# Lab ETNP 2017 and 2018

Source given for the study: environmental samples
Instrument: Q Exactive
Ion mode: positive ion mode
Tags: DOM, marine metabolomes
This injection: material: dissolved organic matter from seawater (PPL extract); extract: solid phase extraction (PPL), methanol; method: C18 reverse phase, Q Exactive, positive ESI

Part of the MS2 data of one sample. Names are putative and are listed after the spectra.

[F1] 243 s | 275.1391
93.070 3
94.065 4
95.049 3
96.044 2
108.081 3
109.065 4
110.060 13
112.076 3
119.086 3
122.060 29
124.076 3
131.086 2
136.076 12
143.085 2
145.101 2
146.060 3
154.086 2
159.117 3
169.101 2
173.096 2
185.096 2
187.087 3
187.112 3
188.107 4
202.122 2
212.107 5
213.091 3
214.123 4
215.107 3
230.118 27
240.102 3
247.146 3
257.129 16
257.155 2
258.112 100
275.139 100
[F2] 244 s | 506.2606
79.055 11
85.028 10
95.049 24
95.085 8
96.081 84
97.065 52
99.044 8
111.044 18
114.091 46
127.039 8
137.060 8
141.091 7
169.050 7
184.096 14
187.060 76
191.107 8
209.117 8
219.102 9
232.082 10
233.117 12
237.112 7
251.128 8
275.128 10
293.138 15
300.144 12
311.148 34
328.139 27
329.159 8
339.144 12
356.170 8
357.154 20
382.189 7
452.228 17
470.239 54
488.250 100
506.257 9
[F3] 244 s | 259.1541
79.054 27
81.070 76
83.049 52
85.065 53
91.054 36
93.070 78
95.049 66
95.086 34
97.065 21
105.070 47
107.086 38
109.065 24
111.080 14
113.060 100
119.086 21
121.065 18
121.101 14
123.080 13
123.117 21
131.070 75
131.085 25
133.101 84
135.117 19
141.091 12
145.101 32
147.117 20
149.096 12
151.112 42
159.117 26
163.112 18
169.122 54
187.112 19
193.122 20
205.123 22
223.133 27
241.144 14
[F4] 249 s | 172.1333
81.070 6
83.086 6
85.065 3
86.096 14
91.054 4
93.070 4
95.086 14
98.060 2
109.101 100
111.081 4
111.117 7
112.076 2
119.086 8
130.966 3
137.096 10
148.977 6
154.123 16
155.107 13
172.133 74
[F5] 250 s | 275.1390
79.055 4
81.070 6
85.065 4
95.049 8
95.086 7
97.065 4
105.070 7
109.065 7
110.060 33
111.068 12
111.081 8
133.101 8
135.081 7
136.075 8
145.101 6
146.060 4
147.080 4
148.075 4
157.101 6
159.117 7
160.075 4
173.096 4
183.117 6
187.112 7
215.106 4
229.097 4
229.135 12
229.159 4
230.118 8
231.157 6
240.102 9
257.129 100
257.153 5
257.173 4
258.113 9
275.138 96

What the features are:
F1 (275.1391): Composition C15H19N2O3+; not identified further.
Annotated peaks: 110.060: C6H8NO+; 122.060: C7H8NO+; 136.076: C8H10NO+; 188.107: C12H14NO+; 212.107: C14H14NO+; 230.118: C14H16NO2+; 257.129: C15H17N2O2+; 258.112: C15H16NO3+; 275.139: precursor
F2 (506.2606): Likely formula C23H39NO11 ([M+H]+, ion C23H40NO11+).
Annotated peaks: 79.055: C6H7+; 85.028: C4H5O2+; 95.049: C6H7O+; 95.085: C7H11+; 96.081: C6H10N+; 97.065: C6H9O+; 99.044: C5H7O2+; 111.044: C6H7O2+; 114.091: C6H12NO+; 127.039: C6H7O3+; 137.060: C8H9O2+; 141.091: C8H13O2+; 169.050: C8H9O4+; 184.096: C9H14NO3+; 187.060: C8H11O5+; 191.107: C12H15O2+; 209.117: C12H17O3+; 219.102: C13H15O3+; 232.082: C9H14NO6+; 233.117: C14H17O3+; 237.112: C13H17O4+; 251.128: C14H19O4+; 275.128: C16H19O4+; 300.144: C14H22NO6+; 311.148: C16H23O6+; 328.139: C15H22NO7+; 329.159: C16H25O7+; 356.170: C17H26NO7+; 357.154: C17H25O8+; 452.228: C23H34NO8+; 470.239: C23H36NO9+; 488.250: C23H38NO10+; 506.257: precursor
F3 (259.1541): Likely formula C13H22O5 ([M+H]+, ion C13H23O5+). Estimated probability 0.74.
Annotated peaks: 79.054: C6H7+; 81.070: C6H9+; 83.049: C5H7O+; 85.065: C5H9O+; 91.054: C7H7+; 93.070: C7H9+; 95.049: C6H7O+; 95.086: C7H11+; 97.065: C6H9O+; 105.070: C8H9+; 107.086: C8H11+; 109.065: C7H9O+; 111.080: C7H11O+; 113.060: C6H9O2+; 119.086: C9H11+; 121.065: C8H9O+; 123.080: C8H11O+; 123.117: C9H15+; 131.070: C6H11O3+; 131.085: C10H11+; 135.117: C10H15+; 141.091: C8H13O2+; 147.117: C11H15+; 149.096: C10H13O+; 151.112: C10H15O+; 163.112: C11H15O+; 169.122: C10H17O2+; 187.112: C13H15O+; 193.122: C12H17O2+; 205.123: C13H17O2+; 223.133: C13H19O3+; 241.144: C13H21O4+
F4 (172.1333): Composition C9H18NO2+; not identified further.
Annotated peaks: 81.070: C6H9+; 83.086: C6H11+; 91.054: C7H7+; 95.086: C7H11+; 109.101: C8H13+; 111.081: C7H11O+; 111.117: C8H15+; 119.086: C9H11+; 137.096: C9H13O+; 154.123: C9H16NO+; 155.107: C9H15O2+; 172.133: precursor
F5 (275.1390): Composition C15H19N2O3+; not identified further.
Annotated peaks: 81.070: C6H9+; 95.049: C6H7O+; 95.086: C7H11+; 97.065: C6H9O+; 105.070: C8H9+; 109.065: C7H9O+; 110.060: C6H8NO+; 111.081: C7H11O+; 135.081: C9H11O+; 136.075: C8H10NO+; 157.101: C12H13+; 183.117: C14H15+; 187.112: C13H15O+; 230.118: C14H16NO2+; 240.102: C15H14NO2+; 257.129: C15H17N2O2+; 258.113: C15H16NO3+; 275.138: precursor
